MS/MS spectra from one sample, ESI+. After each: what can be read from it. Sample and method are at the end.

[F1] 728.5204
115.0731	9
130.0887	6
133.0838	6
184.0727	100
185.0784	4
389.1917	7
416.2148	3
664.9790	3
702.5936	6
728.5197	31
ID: Lipid: PC 32:3 (C40H74NO8P, [M+H]+). Only the total of carbons and double bonds is known. Retention 14.3 min.

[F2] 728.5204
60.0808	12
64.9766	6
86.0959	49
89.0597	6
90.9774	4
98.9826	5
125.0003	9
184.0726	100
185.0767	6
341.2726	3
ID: Fragment formulas: 125.0003 C2H6O4P+, 86.0959 C5H12N+, 60.0808 C3H10N+. Level 3: PC 32:3 | C40H74NO8P | [M+H]+. Retention 14.3 min.

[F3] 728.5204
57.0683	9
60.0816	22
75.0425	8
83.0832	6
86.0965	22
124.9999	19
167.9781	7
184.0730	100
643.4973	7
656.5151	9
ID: Peaks explained: 124.9999 C2H6O4P+, 86.0965 C5H12N+, 60.0816 C3H10N+. Fragments are those of a phosphatidylcholine. Mass fits PC 32:3, C40H74NO8P, as [M+H]+. Sum composition; the individual chains are not resolved. Retention 14.3 min.

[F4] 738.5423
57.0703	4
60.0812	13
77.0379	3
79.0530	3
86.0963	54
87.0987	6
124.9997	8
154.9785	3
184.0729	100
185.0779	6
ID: Fragment formulas: 86.0963 C5H12N+, 60.0812 C3H10N+. Ion C42H77NO7P+, likely [M+H]+ of C42H76NO7P; structure open. Class: Glycerophospholipids. Estimated probability 0.92. Retention 14.6 min.

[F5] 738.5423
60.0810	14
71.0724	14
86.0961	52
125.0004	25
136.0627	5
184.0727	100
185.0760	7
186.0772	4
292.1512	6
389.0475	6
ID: Main product ions: 125.0004 C2H6O4P+, 86.0961 C5H12N+. Lipid: PC O-34:5 (C42H76NO7P, [M+H]+). Only the total of carbons and double bonds is known. Retention 14.6 min.

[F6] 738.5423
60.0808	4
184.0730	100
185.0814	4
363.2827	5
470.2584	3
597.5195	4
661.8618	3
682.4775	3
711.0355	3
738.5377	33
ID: Assigned ions: 597.5195 C40H69O3+, 60.0808 C3H10N+. Lipid: PC O-34:5 (C42H76NO7P, [M+H]+). Sum composition; the individual chains are not resolved. Retention 14.6 min.

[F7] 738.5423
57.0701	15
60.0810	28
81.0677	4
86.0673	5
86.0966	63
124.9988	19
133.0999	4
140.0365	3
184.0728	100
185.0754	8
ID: Fragments: 124.9988 C2H6O4P+, 86.0966 C5H12N+, 60.0810 C3H10N+, 57.0701 C4H9+. [M+H]+ of PC O-34:5, C42H76NO7P (rule-based lipid annotation). Retention 14.7 min.

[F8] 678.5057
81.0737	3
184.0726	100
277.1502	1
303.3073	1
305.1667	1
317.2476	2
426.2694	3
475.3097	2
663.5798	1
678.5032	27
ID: Fragments are those of a phosphatidylcholine. Mass fits PC 28:0, C36H72NO8P, as [M+H]+. Sum composition; the individual chains are not resolved. Retention 14.7 min.

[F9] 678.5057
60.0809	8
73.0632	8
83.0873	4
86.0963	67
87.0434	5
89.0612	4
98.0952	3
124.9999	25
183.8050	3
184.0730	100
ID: Level 3: PC 28:0 | C36H72NO8P | [M+H]+. Retention 14.7 min.

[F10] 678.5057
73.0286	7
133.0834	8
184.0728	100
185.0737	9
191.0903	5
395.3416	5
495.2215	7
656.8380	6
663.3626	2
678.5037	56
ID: Fragments: 191.0903 C8H15O5+, 73.0286 C3H5O2+. phosphatidylcholine; PC 28:0; C36H72NO8P; [M+H]+. Sum composition; the individual chains are not resolved. Retention 14.7 min.

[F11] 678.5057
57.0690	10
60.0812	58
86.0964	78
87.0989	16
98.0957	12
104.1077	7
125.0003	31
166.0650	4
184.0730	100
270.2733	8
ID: Level 3: PC 28:0 | C36H72NO8P | [M+H]+. Retention 14.7 min.

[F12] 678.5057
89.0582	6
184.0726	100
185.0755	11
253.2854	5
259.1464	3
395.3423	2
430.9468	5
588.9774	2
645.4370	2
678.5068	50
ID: Level 3: PC 28:0 | C36H72NO8P | [M+H]+. Sum composition; the individual chains are not resolved. Retention 14.7 min.

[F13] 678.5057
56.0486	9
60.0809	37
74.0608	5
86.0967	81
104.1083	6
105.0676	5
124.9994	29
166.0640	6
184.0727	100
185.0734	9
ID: Assigned ions: 124.9994 C2H6O4P+, 86.0967 C5H12N+, 60.0809 C3H10N+. [M+H]+ of PC 28:0, C36H72NO8P (rule-based lipid annotation). Sum composition; the individual chains are not resolved. Retention 14.7 min.

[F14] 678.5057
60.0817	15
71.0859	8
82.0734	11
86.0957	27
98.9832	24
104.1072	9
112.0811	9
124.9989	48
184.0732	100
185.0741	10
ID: Peaks explained: 124.9989 C2H6O4P+, 98.9832 H4O4P+, 86.0957 C5H12N+. Fragments are those of a phosphatidylcholine. Mass fits PC 28:0, C36H72NO8P, as [M+H]+. Retention 14.8 min.

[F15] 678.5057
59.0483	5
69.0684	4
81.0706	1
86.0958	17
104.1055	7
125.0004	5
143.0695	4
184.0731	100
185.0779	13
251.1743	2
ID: Assigned ions: 143.0695 C7H11O3+, 125.0004 C2H6O4P+, 86.0958 C5H12N+, 59.0483 C3H7O+. PC 28:0, C36H72NO8P, [M+H]+; phosphatidylcholine by its class-specific fragments. Sum composition; the individual chains are not resolved. Retention 14.8 min.

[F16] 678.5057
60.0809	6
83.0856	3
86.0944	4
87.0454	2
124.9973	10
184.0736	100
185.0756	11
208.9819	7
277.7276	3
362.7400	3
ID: Lipid: PC 28:0 (C36H72NO8P, [M+H]+). Only the total of carbons and double bonds is known. Retention 14.8 min.

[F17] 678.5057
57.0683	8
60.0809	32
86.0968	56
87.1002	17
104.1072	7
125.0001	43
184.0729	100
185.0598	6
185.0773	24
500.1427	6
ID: Peaks explained: 185.0598 C12H9O2+, 125.0001 C2H6O4P+, 104.1072 C5H14NO+, 86.0968 C5H12N+, 60.0809 C3H10N+. PC 28:0, C36H72NO8P, [M+H]+; phosphatidylcholine by its class-specific fragments. Retention 14.8 min.

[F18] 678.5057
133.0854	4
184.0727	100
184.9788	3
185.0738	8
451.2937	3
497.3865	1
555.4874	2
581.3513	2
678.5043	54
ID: Fragments are those of a phosphatidylcholine. Mass fits PC 28:0, C36H72NO8P, as [M+H]+. Retention 14.9 min.

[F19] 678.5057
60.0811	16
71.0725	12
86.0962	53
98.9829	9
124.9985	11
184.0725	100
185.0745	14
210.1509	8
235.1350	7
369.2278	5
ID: Main product ions: 86.0962 C5H12N+, 60.0811 C3H10N+. Lipid: PC 28:0 (C36H72NO8P, [M+H]+). Only the total of carbons and double bonds is known. Retention 14.9 min.

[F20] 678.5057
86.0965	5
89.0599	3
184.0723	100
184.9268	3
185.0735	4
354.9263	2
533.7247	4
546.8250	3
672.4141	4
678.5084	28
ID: phosphatidylcholine; PC 28:0; C36H72NO8P; [M+H]+. Retention 14.9 min.

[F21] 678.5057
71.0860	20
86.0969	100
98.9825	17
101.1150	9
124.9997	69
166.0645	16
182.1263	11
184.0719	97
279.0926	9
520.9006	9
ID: Main product ions: 166.0645 C12H8N+, 124.9997 C2H6O4P+, 86.0969 C5H12N+, 71.0860 C5H11+. phosphatidylcholine; PC 28:0; C36H72NO8P; [M+H]+. Retention 14.9 min.

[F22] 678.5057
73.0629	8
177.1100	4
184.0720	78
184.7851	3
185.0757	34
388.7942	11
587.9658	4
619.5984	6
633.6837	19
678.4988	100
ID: Lipid: PC 28:0 (C36H72NO8P, [M+H]+). Only the total of carbons and double bonds is known. Retention 14.9 min.

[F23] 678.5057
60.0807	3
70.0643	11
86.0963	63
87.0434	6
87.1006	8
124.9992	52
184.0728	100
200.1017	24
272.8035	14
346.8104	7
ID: Fragments: 124.9992 C2H6O4P+, 87.0434 C4H7O2+, 86.0963 C5H12N+, 70.0643 C4H8N+. Level 3: PC 28:0 | C36H72NO8P | [M+H]+. Only the total of carbons and double bonds is known. Retention 14.9 min.

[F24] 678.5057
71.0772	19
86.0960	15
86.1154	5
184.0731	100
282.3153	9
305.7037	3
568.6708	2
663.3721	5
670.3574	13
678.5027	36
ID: Assigned ions: 282.3153 C19H40N+, 86.0960 C5H12N+. phosphatidylcholine; PC 28:0; C36H72NO8P; [M+H]+. Only the total of carbons and double bonds is known. Retention 14.9 min.

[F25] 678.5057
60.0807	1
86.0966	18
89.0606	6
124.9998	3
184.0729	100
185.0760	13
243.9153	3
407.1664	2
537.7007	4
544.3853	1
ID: phosphatidylcholine; PC 28:0; C36H72NO8P; [M+H]+. Retention 14.9 min.

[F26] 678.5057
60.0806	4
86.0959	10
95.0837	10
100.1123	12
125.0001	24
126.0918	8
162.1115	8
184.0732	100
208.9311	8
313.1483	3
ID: Fragments: 162.1115 C7H16NO3+, 125.0001 C2H6O4P+, 100.1123 C6H14N+, 86.0959 C5H12N+. Fragments are those of a phosphatidylcholine. Mass fits PC 28:0, C36H72NO8P, as [M+H]+. Retention 14.9 min.

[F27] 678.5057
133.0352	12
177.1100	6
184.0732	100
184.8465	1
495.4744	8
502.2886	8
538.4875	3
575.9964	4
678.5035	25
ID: phosphatidylcholine; PC 28:0; C36H72NO8P; [M+H]+. Only the total of carbons and double bonds is known. Retention 15.0 min.

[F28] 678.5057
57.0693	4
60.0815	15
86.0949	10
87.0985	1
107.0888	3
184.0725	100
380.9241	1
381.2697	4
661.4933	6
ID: [M+H]+ of PC 28:0, C36H72NO8P (rule-based lipid annotation). Sum composition; the individual chains are not resolved. Retention 15.0 min.

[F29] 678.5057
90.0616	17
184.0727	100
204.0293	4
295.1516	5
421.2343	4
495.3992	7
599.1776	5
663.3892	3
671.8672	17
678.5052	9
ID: Lipid: PC 28:0 (C36H72NO8P, [M+H]+). Only the total of carbons and double bonds is known. Retention 15.0 min.

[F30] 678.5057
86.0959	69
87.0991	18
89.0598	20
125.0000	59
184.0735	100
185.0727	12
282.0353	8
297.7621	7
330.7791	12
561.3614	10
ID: Main product ions: 125.0000 C2H6O4P+, 86.0959 C5H12N+. PC 28:0, C36H72NO8P, [M+H]+; phosphatidylcholine by its class-specific fragments. Retention 15.0 min.

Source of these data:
Species: Tunicata
MS platform: 6545 Q-TOF LC/MS
Preparation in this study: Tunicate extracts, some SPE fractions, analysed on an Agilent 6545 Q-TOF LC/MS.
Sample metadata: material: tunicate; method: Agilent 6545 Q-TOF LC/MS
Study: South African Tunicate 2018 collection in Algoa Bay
